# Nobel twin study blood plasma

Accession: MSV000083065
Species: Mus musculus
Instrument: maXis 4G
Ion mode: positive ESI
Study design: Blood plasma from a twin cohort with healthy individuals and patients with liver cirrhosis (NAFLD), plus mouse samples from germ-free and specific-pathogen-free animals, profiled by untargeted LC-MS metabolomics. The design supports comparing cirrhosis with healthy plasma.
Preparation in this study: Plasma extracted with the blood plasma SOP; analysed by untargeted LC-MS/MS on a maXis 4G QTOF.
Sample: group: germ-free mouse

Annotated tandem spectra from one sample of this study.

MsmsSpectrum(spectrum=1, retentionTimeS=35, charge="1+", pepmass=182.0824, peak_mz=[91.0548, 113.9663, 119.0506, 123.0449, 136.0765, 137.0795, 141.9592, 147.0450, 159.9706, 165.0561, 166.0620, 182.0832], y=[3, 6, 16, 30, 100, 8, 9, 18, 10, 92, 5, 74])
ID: [M+H]+ of Tyrosine (C9H11NO3); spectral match. NC(Cc1ccc(O)cc1)C(=O)O A positional isomer or stereoisomer could give the same spectrum. (Organic acids and derivatives / Carboxylic acids and derivatives).
Peaks:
  123.0449 = C7H7O2+ loss of C2H5NO
  136.0765 = C8H10NO+ loss of CH2O2
  147.0450 = C9H7O2+ loss of H2O + NH3
  182.0832 = precursor

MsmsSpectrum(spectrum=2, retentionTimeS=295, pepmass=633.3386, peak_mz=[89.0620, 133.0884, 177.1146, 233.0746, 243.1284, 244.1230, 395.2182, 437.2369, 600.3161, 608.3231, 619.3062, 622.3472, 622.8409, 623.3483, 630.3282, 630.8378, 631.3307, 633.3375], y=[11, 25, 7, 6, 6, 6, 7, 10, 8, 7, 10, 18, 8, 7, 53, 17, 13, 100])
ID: Unknown.

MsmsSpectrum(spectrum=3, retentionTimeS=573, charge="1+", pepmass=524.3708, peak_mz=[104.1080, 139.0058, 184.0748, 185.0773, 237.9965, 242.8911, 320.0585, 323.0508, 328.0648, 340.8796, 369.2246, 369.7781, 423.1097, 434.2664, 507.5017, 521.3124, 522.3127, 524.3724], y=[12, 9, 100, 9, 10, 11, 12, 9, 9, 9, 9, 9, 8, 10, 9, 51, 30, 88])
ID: [M+H]+ of LPC 18:0, C26H54NO7P (rule-based lipid annotation).
Peaks:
  104.1080 = C5H14NO+
  184.0748 = C12H10NO+
  524.3724 = precursor
